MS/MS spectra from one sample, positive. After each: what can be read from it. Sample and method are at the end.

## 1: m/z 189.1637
189.164|999 "C14H21+ precursor"; 133.101|537 "C10H13+ (C4H8 lost)"; 119.086|372 "C9H11+ (C5H10 lost)"; 147.117|342 "C11H15+ (C3H6 lost)"; 95.086|246 "C7H11+ (C7H10 lost)"; 105.070|234 "C8H9+ (C6H12 lost)"; 107.086|225 "C8H11+ (C6H10 lost)"; 91.055|207 "C7H7+ (C7H14 lost)"
81.071|199 "C6H9+"; 93.070|121 "C7H9+ (C7H12 lost)"; 161.132|120 "C12H17+ (C2H4 lost)"; 109.102|82 "C8H13+ (C6H8 lost)"; 121.102|80 "C9H13+ (C5H8 lost)"; 168.056|79; 67.055|73 "C5H7+"; 171.117|68
79.055|50 "C6H7+"; 57.070|37 "C4H9+"; 69.071|34 "C5H9+"; 55.055|30 "C4H7+"; 145.101|30 "C11H13+ (C3H8 lost)"; 156.093|28; 167.056|25; 147.080|19
83.086|17; 150.045|17; 114.971|15; 107.906|14
Call: Composition C14H21+; not identified further. RT 9.8 min.

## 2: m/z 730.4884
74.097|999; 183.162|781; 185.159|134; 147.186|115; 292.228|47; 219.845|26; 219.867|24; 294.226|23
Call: No annotation. RT 9.8 min.

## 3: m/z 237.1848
85.029|999 "C4H5O2+"; 123.117|563 "C9H15+"; 237.185|538 "C15H25O2+ precursor"; 83.086|212 "C6H11+"; 151.112|183 "C10H15O+ (C5H10O lost)"; 181.122|170 "C11H17O2+ (C4H8 lost)"; 57.071|151 "C4H9+"; 97.102|116 "C7H13+"
81.070|106 "C6H9+"; 125.060|98 "C7H9O2+"; 219.174|97 "C15H23O+ (H2O lost)"; 95.086|96 "C7H11+"; 121.101|93 "C9H13+"; 69.070|77 "C5H9+"; 139.112|72 "C9H15O+ (C6H10O lost)"; 135.117|67 "C10H15+"
163.112|66 "C11H15O+ (C4H10O lost)"; 109.102|64 "C8H13+"; 127.112|59 "C8H15O+"; 55.055|54 "C4H7+"; 201.164|38; 107.086|38; 83.050|37; 67.055|34
149.133|33; 137.096|33; 149.097|29; 111.081|28
Call: Composition C15H25O2+; not identified further. RT 9.9 min.

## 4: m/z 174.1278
174.128|999 "C12H16N+ precursor"; 146.096|509 "C10H12N+ (C2H4 lost)"; 132.081|237 "C9H10N+ (C3H6 lost)"; 118.065|166 "C8H8N+ (C4H8 lost)"; 151.941|80; 134.096|73 "C9H12N+ (C3H4 lost)"; 159.104|66 "C11H13N+•"; 133.930|52
145.089|42; 144.081|35 "C10H10N+ (C2H6 lost)"; 158.096|33 "C11H12N+ (CH4 lost)"; 131.073|32; 125.073|29; 106.065|29 "C7H8N+ (C5H8 lost)"; 92.904|17; 57.071|17
116.972|13; 172.112|11; 150.941|11; 93.058|11
Call: Composition C12H16N+; not identified further. RT 9.9 min.

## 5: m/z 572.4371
89.060|999 "C4H9O2+"; 133.086|345 "C6H13O3+"; 85.102|295 "C6H13+"; 74.097|263; 71.086|262 "C5H11+"; 57.071|234 "C4H9+"; 177.112|121 "C8H17O4+"; 73.065|52 "C4H9O+"
103.858|46; 71.090|45; 93.887|44; 280.689|42; 209.791|42
Call: Composition C28H62NO10+; not identified further. Likely class: Organooxygen compounds. RT 9.9 min.

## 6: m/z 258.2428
230.248|999 "C14H32NO+ (CO lost)"; 258.243|605 "C15H32NO2+ precursor"; 240.233|387 "C15H30NO+ (H2O lost)"; 57.070|235 "C4H9+"; 72.045|193 "C3H6NO+"; 62.061|187 "C2H8NO+"; 71.086|153 "C5H11+"; 220.018|151
212.237|127; 80.948|113; 82.945|100; 174.972|77; 58.066|74 "C3H8N+"; 52.045|61; 149.908|53; 161.986|52
Call: Likely formula C15H31NO2 ([M+H]+, ion C15H32NO2+). RT 10.0 min.
Structure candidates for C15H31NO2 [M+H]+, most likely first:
0.20 CCCCCCCCCCCCN(C=O)CCO (in silico)
0.80 other

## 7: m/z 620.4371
89.060|999 "C4H9O2+"; 57.071|601 "C4H9+"; 133.086|519 "C6H13O3+"; 74.097|380; 121.065|293 "C8H9O+"; 233.190|266; 277.216|231 "C18H29O2+"; 87.044|161 "C4H7O2+"
165.091|149 "C10H13O2+"; 183.162|104; 147.080|103 "C10H11O+"; 177.112|101 "C8H17O4+"; 75.100|62; 149.096|58 "C10H13O+"; 209.117|54; 184.165|41
177.127|41 "C12H17O+"; 259.205|41; 169.138|34; 70.077|33; 74.043|32; 50.921|29
Call: Composition C32H62NO10+; not identified further. RT 10.0 min.

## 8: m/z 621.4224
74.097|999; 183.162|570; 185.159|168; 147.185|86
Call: Not annotated. RT 10.1 min.

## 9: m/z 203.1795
203.179|999 "C15H23+ precursor"; 147.117|676 "C11H15+ (C4H8 lost)"; 133.101|668 "C10H13+ (C5H10 lost)"; 119.086|492 "C9H11+ (C6H12 lost)"; 105.070|435 "C8H9+ (C7H14 lost)"; 95.086|345 "C7H11+"; 159.117|308 "C12H15+ (C3H8 lost)"; 185.133|292
121.101|276 "C9H13+ (C6H10 lost)"; 161.133|246 "C12H17+ (C3H6 lost)"; 69.071|229 "C5H9+"; 157.101|229; 107.086|221 "C8H11+ (C7H12 lost)"; 161.097|193; 81.070|192 "C6H9+"; 109.101|192 "C8H13+ (C7H10 lost)"
91.055|166 "C7H7+"; 175.148|161 "C13H19+ (C2H4 lost)"; 143.086|145; 93.070|129 "C7H9+"; 145.101|122 "C11H13+ (C4H10 lost)"; 170.109|111; 95.050|106; 67.055|95 "C5H7+"
147.080|91; 129.071|89; 175.112|86; 97.066|66
Call: Composition C15H23+; not identified further. RT 10.1 min.

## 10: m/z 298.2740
74.097|999 "C4H12N+"; 69.070|621 "C5H9+"; 81.070|598 "C6H9+"; 71.086|569 "C5H11+"; 57.071|453 "C4H9+"; 199.879|442
Call: Composition C18H36NO2+; not identified further. RT 10.1 min.

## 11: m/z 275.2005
219.138|999 "C14H19O2+ (C4H8 lost)"; 163.075|923 "C10H11O2+"; 275.201|848 "C18H27O2+ precursor"; 57.071|390 "C4H9+"; 193.122|128; 145.066|106 "C10H9O+"; 140.070|98; 133.101|74 "C10H13+"
88.076|68; 257.186|65; 209.263|63; 83.086|57 "C6H11+"; 222.775|57; 121.102|54 "C9H13+"
Call: Likely formula C18H26O2 ([M+H]+, ion C18H27O2+). Likely class: Benzene and substituted derivatives. RT 10.1 min.
Structure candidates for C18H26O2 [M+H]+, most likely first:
0.20 4-(3,5-ditert-butyl-4-hydroxyphenyl)but-3-en-2-one, CC(=O)C=Cc1cc(C(C)(C)C)c(O)c(C(C)(C)C)c1
0.15 3-(3,5-ditert-butyl-4-hydroxyphenyl)-2-methylprop-2-enal, CC(C=O)=Cc1cc(C(C)(C)C)c(O)c(C(C)(C)C)c1
0.65 other

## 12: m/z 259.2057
259.205|999 "C18H27O+ precursor"; 149.096|471 "C10H13O+"; 163.112|440 "C11H15O+ (C7H12 lost)"; 241.195|440 "C18H25+ (H2O lost)"; 129.019|401; 199.149|230 "C15H19+ (C3H8O lost)"; 159.117|209 "C12H15+"; 80.948|209
82.945|209; 173.133|206 "C13H17+ (C5H10O lost)"; 121.101|205 "C9H13+"; 133.101|204 "C10H13+"; 171.117|197 "C13H15+ (C5H12O lost)"; 161.132|191 "C12H17+ (C6H10O lost)"; 83.086|166 "C6H11+"; 185.132|159 "C14H17+ (C4H10O lost)"
119.086|149 "C9H11+"; 57.071|148 "C4H9+"; 125.096|146 "C8H13O+"; 175.148|145 "C13H19+ (C5H8O lost)"; 157.101|141 "C12H13+"; 107.086|135 "C8H11+"; 177.127|132 "C12H17O+ (C6H10 lost)"; 135.117|132 "C10H15+"
217.159|123 "C15H21O+ (C3H6 lost)"; 201.164|121 "C15H21+ (C3H6O lost)"; 109.101|119 "C8H13+"; 69.071|111 "C5H9+"
Call: Composition C18H27O+; not identified further. RT 10.2 min.

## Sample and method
Source given for the study: environmental samples
MS platform: Q Exactive HF
Preparation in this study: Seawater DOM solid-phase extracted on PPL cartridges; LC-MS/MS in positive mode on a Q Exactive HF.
Method: LC-MS/MS positive mode, Q Exactive HF
Extract: PPL solid-phase extraction
Setting: incubation experiment E3
Material: seawater dissolved organic matter
Title: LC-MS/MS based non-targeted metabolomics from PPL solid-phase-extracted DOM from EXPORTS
Keywords: DOM, LC-MS/MS
